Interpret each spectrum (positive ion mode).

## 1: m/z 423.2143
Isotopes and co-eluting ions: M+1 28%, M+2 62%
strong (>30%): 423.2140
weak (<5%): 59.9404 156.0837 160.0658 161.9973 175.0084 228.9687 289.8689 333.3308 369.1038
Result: No confident match or formula. RT = 4.6 min CE 23.

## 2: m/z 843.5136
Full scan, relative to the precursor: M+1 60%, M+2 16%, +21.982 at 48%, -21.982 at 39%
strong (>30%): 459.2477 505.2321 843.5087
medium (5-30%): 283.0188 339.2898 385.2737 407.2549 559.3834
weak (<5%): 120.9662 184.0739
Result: Likely formula C46H77O10P ([M+Na]+, ion C46H77NaO10P+). Estimated probability 0.96. RT = 6.2 min CE 23.
Assigned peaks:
283.0188: C6H13NaO9P+
339.2898: C21H39O3+
385.2737: C25H37O3+
459.2477: C21H41NaO7P+
505.2321: C25H39NaO7P+
843.5087: C46H77NaO10P+ (precursor)

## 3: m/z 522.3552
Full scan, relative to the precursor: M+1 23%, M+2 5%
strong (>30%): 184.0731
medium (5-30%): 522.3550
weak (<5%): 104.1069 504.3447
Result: The ion is C26H53NO7P+. Estimated probability 1.00. RT = 4.7 min CE 23.
Assigned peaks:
104.1069: C5H14NO+
184.0731: C5H15NO4P+
522.3550: C26H53NO7P+ (precursor)

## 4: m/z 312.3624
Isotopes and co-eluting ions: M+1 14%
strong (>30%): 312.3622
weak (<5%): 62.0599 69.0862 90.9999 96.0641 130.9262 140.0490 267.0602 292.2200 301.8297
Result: No confident match or formula. RT = 4.8 min CE 23.

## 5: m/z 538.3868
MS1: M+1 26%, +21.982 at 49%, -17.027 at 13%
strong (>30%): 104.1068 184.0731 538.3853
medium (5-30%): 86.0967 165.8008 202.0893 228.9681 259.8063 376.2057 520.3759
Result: Level 3: LPC 19:0 | C27H56NO7P | [M+H]+. RT = 5.4 min CE 23.
Assigned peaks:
86.0967: C5H12N+
104.1068: C5H14NO+
184.0731: C5H15NO4P+
520.3759: C27H55NO6P+
538.3853: C27H57NO7P+ (precursor)

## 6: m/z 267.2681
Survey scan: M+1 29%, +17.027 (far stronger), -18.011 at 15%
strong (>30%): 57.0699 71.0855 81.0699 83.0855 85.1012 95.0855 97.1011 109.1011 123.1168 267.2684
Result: The ion is C18H35O+. Likely class: Fatty Acyls. Estimated probability 1.00. RT = 5.6 min CE 23.
Assigned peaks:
57.0699: C4H9+
71.0855: C5H11+
81.0699: C6H9+
83.0855: C6H11+
85.1012: C6H13+
95.0855: C7H11+
97.1011: C7H13+
109.1011: C8H13+
123.1168: C9H15+
267.2684: C18H35O+ (precursor)

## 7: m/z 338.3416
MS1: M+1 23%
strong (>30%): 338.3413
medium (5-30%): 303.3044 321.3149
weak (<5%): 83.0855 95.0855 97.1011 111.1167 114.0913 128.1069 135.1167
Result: The ion is C22H44NO+. Estimated probability 1.00. RT = 6.0 min CE 23.
Assigned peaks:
83.0855: C6H11+
95.0855: C7H11+
97.1011: C7H13+
111.1167: C8H15+
114.0913: C6H12NO+
128.1069: C7H14NO+
135.1167: C10H15+
303.3044: C22H39+
321.3149: C22H41O+
338.3413: C22H44NO+ (precursor)

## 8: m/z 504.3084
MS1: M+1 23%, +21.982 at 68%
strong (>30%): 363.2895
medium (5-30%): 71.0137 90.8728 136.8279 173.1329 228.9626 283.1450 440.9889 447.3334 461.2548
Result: Lipid: LPE 20:3 (C25H46NO7P, [M+H]+). RT = 4.7 min CE 23.
Assigned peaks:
71.0137: C3H3O2+
173.1329: C13H17+
283.1450: C15H24O3P+
363.2895: C23H39O3+
461.2548: C22H40NO7P+•

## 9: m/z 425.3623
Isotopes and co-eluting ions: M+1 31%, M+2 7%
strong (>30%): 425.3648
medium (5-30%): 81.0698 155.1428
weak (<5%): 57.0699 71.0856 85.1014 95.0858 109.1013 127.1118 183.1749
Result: The ion is C26H49O4+. Estimated probability 1.00. RT = 6.1 min CE 23.
Assigned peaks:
57.0699: C4H9+
71.0856: C5H11+
81.0698: C6H9+
85.1014: C6H13+
95.0858: C7H11+
109.1013: C8H13+
127.1118: C8H15O+
155.1428: C10H19O+
183.1749: C12H23O+
425.3648: C26H49O4+ (precursor)

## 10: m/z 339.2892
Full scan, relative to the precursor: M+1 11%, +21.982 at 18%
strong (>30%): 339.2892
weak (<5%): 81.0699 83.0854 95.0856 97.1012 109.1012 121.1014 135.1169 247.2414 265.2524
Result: The ion is C21H39O3+. Estimated probability 0.99. RT = 4.5 min CE 23.
Assigned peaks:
81.0699: C6H9+
83.0854: C6H11+
95.0856: C7H11+
97.1012: C7H13+
109.1012: C8H13+
121.1014: C9H13+
135.1169: C10H15+
247.2414: C18H31+
265.2524: C18H33O+
339.2892: C21H39O3+ (precursor)

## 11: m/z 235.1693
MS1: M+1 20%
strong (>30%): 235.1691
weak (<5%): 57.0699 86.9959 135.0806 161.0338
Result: The ion is C15H23O2+. Estimated probability 0.97. RT = 4.6 min CE 23.
Chance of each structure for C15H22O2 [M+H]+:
3,5-Di-tert-butylsalicylaldehyde, CC(C)(C)c1cc(C=O)c(O)c(C(C)(C)C)c1: 0.10
3-(4-tert-butyl-5-hydroxy-2-methylphenyl)butanal, Cc1cc(C(C)(C)C)c(O)cc1C(C)CC=O: 0.06
3-(5-tert-butyl-4-hydroxy-2-methylphenyl)butanal, Cc1cc(O)c(C(C)(C)C)cc1C(C)CC=O: 0.05
none of these: 0.79
Assigned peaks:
57.0699: C4H9+
135.0806: C9H11O+
235.1691: C15H23O2+ (precursor)

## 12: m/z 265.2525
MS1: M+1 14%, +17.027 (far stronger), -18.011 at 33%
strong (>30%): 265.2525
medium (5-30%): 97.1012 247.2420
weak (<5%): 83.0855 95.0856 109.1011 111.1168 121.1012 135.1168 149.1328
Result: The ion is C18H33O+. Estimated probability 1.00. RT = 5.2 min CE 23.
Assigned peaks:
83.0855: C6H11+
95.0856: C7H11+
97.1012: C7H13+
109.1011: C8H13+
111.1168: C8H15+
121.1012: C9H13+
135.1168: C10H15+
149.1328: C11H17+
247.2420: C18H31+
265.2525: C18H33O+ (precursor)

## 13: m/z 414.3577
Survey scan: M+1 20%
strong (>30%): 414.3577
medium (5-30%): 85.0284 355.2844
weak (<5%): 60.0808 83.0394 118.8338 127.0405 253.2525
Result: CAR 17:0, C24H47NO4, [M+H]+; acylcarnitine by its class-specific fragments. RT = 4.8 min CE 23.
Assigned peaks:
60.0808: C3H10N+
85.0284: C4H5O2+
253.2525: C17H33O+
355.2844: C21H39O4+
414.3577: C24H48NO4+ (precursor)

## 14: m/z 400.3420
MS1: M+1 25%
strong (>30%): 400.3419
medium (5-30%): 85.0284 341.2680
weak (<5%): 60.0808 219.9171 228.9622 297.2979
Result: CAR 16:0, C23H45NO4, [M+H]+; acylcarnitine by its class-specific fragments. RT = 4.5 min CE 23.
Assigned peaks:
60.0808: C3H10N+
85.0284: C4H5O2+
341.2680: C20H37O4+
400.3419: C23H46NO4+ (precursor)

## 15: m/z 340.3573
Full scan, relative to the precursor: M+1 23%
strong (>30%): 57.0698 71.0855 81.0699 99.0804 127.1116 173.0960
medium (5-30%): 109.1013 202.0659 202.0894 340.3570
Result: Best ion formula, uncertain: C22H46NO+. Estimated probability 0.85. RT = 6.4 min CE 23.
Assigned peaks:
57.0698: C4H9+
71.0855: C5H11+
81.0699: C6H9+
99.0804: C6H11O+
109.1013: C8H13+
127.1116: C8H15O+
340.3570: C22H46NO+ (precursor)

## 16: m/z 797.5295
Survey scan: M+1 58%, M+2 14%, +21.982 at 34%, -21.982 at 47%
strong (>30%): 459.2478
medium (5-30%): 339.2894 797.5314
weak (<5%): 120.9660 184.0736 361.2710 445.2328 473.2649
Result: Best ion formula, uncertain: C42H79NaO10P+. RT = 6.4 min CE 23.
Assigned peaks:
339.2894: C21H39O3+
459.2478: C21H41NaO7P+
797.5314: C42H79NaO10P+ (precursor)

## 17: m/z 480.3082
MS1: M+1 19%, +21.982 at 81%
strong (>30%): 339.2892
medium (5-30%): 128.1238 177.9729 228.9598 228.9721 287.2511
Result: Lipid: LPE 18:1 (C23H46NO7P, [M+H]+). RT = 4.7 min CE 23.
Assigned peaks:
339.2892: C21H39O3+

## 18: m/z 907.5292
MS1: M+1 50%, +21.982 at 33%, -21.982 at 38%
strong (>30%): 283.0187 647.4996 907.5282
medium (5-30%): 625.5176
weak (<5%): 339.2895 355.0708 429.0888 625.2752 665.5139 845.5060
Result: Likely formula C47H81O13P ([M+Na]+, ion C47H81NaO13P+). Estimated probability 0.96. RT = 6.4 min CE 23.
Assigned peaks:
283.0187: C6H13NaO9P+
665.5139: C43H69O5+
907.5282: C47H81NaO13P+ (precursor)

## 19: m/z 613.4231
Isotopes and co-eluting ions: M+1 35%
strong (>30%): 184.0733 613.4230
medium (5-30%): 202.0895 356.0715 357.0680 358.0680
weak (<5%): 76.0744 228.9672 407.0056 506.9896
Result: No confident match or formula. RT = 4.8 min CE 23.

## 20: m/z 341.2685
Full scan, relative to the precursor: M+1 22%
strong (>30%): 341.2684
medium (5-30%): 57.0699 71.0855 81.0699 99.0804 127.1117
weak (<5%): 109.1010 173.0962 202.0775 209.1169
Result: The ion is C20H37O4+. Estimated probability 0.98. RT = 6.2 min CE 23.
Assigned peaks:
57.0699: C4H9+
71.0855: C5H11+
81.0699: C6H9+
99.0804: C6H11O+
109.1010: C8H13+
127.1117: C8H15O+
173.0962: C12H13O+
341.2684: C20H37O4+ (precursor)

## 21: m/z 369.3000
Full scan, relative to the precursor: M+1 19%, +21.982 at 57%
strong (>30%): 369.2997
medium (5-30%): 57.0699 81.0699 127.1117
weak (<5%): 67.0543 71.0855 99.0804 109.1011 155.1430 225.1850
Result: The ion is C22H41O4+. Likely class: Fatty Acyls. Estimated probability 1.00. RT = 5.2 min CE 23.
Assigned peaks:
57.0699: C4H9+
67.0543: C5H7+
71.0855: C5H11+
81.0699: C6H9+
99.0804: C6H11O+
109.1011: C8H13+
127.1117: C8H15O+
155.1430: C10H19O+
225.1850: C14H25O2+
369.2997: C22H41O4+ (precursor)

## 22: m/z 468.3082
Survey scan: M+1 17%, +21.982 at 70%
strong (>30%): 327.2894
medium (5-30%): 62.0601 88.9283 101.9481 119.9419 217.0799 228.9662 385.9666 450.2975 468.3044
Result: LPE 17:0, C22H46NO7P, [M+H]+; lysophosphatidylethanolamine by its class-specific fragments. RT = 4.8 min CE 23.
Assigned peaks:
62.0601: C2H8NO+
327.2894: C20H39O3+
450.2975: C22H45NO6P+
468.3044: C22H47NO7P+ (precursor)

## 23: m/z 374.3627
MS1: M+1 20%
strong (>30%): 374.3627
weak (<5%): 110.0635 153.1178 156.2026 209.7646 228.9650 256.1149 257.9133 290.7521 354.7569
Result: Unassigned. RT = 5.0 min CE 23.

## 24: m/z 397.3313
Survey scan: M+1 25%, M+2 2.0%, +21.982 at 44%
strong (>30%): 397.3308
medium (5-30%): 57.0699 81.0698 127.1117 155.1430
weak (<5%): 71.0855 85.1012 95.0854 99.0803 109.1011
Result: The ion is C24H45O4+. Likely class: Fatty Acyls. Estimated probability 0.99. RT = 6.1 min CE 23.
Assigned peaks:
57.0699: C4H9+
71.0855: C5H11+
81.0698: C6H9+
85.1012: C6H13+
95.0854: C7H11+
99.0803: C6H11O+
109.1011: C8H13+
127.1117: C8H15O+
155.1430: C10H19O+
397.3308: C24H45O4+ (precursor)

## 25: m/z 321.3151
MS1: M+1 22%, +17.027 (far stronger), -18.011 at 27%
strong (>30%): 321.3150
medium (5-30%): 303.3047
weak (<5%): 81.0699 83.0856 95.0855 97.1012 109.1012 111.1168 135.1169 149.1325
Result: The ion is C22H41O+. Estimated probability 1.00. RT = 6.0 min CE 23.
Assigned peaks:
81.0699: C6H9+
83.0856: C6H11+
95.0855: C7H11+
97.1012: C7H13+
109.1012: C8H13+
111.1168: C8H15+
135.1169: C10H15+
149.1325: C11H17+
303.3047: C22H39+
321.3150: C22H41O+ (precursor)

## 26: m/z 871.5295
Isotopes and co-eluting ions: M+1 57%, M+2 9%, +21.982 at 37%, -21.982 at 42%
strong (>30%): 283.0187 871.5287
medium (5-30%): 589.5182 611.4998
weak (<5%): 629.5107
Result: Likely formula C44H81O13P ([M+Na]+, ion C44H81NaO13P+). Estimated probability 0.92. RT = 6.5 min CE 23.
Assigned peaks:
283.0187: C6H13NaO9P+
871.5287: C44H81NaO13P+ (precursor)

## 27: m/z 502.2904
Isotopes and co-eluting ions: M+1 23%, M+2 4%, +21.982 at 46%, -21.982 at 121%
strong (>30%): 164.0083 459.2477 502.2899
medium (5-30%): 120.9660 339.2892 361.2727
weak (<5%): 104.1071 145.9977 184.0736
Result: C23H46NO7P, [M+Na]+: LPE 18:1 or an isomer (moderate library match). RT = 4.6 min CE 23.
Assigned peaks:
145.9977: C2H6NNaO3P+
164.0083: C2H8NNaO4P+
339.2892: C21H39O3+
459.2477: C21H41NaO7P+
502.2899: C23H46NNaO7P+ (precursor)

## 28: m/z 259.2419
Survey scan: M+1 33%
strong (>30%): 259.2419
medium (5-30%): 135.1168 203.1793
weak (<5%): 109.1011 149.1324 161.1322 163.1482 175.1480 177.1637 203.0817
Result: The ion is C19H31+. Estimated probability 1.00. RT = 4.9 min CE 23.
Assigned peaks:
109.1011: C8H13+
135.1168: C10H15+
149.1324: C11H17+
161.1322: C12H17+
163.1482: C12H19+
175.1480: C13H19+
177.1637: C13H21+
203.1793: C15H23+
259.2419: C19H31+ (precursor)

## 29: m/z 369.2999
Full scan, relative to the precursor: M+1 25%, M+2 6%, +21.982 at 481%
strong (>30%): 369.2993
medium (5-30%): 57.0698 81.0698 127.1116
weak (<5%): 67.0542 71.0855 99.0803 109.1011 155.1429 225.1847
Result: The ion is C22H41O4+. Likely class: Fatty Acyls. May be an in-source fragment. Estimated probability 1.00. RT = 6.2 min CE 23.
Assigned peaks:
57.0698: C4H9+
71.0855: C5H11+
81.0698: C6H9+
99.0803: C6H11O+
109.1011: C8H13+
127.1116: C8H15O+
225.1847: C14H25O2+
369.2993: C22H41O4+ (precursor)

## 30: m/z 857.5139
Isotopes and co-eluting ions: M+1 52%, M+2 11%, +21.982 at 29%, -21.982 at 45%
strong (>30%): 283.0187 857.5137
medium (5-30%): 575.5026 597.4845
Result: Likely formula C43H79O13P ([M+Na]+, ion C43H79NaO13P+). Estimated probability 0.97. RT = 6.3 min CE 23.
Assigned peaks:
283.0187: C6H13NaO9P+
857.5137: C43H79NaO13P+ (precursor)

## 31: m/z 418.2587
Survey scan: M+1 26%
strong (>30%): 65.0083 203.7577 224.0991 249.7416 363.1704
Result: Not annotated. RT = 5.0 min CE 23.

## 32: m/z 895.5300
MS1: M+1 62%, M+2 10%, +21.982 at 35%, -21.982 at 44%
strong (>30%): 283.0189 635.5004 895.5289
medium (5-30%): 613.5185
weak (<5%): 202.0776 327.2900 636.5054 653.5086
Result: Likely formula C46H81O13P ([M+Na]+, ion C46H81NaO13P+). Estimated probability 0.97. RT = 6.5 min CE 23.
Assigned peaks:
283.0189: C6H13NaO9P+
613.5185: C40H69O4+
895.5289: C46H81NaO13P+ (precursor)

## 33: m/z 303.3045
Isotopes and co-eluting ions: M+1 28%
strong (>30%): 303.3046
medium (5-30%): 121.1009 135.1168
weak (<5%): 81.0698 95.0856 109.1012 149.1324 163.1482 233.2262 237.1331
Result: The ion is C22H39+. May be an in-source fragment. Estimated probability 1.00. RT = 6.1 min CE 23.
Assigned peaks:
81.0698: C6H9+
95.0856: C7H11+
109.1012: C8H13+
121.1009: C9H13+
135.1168: C10H15+
149.1324: C11H17+
163.1482: C12H19+
233.2262: C17H29+
303.3046: C22H39+ (precursor)

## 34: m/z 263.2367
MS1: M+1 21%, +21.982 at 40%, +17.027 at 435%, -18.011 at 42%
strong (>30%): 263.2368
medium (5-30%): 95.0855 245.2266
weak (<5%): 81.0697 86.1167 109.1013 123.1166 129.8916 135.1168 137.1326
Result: The ion is C18H31O+. Likely class: Fatty Acyls. Estimated probability 0.99. RT = 4.8 min CE 23.
Assigned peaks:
81.0697: C6H9+
95.0855: C7H11+
109.1013: C8H13+
123.1166: C9H15+
135.1168: C10H15+
137.1326: C10H17+
245.2266: C18H29+
263.2368: C18H31O+ (precursor)

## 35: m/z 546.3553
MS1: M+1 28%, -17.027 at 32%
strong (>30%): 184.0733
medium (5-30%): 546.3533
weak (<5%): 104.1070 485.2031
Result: lysophosphatidylcholine; LPC 20:3; C28H52NO7P; [M+H]+. RT = 4.5 min CE 23.
Assigned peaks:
184.0733: C5H15NO4P+
546.3533: C28H53NO7P+ (precursor)

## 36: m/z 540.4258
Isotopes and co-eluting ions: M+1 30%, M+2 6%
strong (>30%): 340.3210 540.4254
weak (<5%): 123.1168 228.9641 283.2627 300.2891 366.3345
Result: The ion is C31H58NO6+. Estimated probability 0.99. RT = 6.0 min CE 23.
Assigned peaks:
123.1168: C9H15+
340.3210: C21H42NO2+
540.4254: C31H58NO6+ (precursor)

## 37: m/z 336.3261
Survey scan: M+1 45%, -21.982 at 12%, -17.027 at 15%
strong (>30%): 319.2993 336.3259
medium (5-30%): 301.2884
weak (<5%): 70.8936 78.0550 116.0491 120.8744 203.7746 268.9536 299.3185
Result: Best ion formula, uncertain: C22H42NO+. Estimated probability 0.82. RT = 5.1 min CE 23.
Assigned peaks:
301.2884: C22H37+
319.2993: C22H39O+
336.3259: C22H42NO+ (precursor)

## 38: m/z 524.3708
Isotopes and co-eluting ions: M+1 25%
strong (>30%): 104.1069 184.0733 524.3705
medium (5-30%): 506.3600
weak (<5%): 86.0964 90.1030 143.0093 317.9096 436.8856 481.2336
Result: Level 3: LPC 18:0 | C26H54NO7P | [M+H]+. RT = 5.1 min CE 23.
Assigned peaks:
104.1069: C5H14NO+
184.0733: C5H15NO4P+
506.3600: C26H53NO6P+
524.3705: C26H55NO7P+ (precursor)

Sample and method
Species: Homo sapiens
Mass spectrometer: Thermo Orbitrap Exploris 240
Strain: HFF-hTERT fibroblasts
Time: 72 hours post infection
Treatment: HCMV infection (TB40/E-GFP)
Material: cultured fibroblast cells
Sample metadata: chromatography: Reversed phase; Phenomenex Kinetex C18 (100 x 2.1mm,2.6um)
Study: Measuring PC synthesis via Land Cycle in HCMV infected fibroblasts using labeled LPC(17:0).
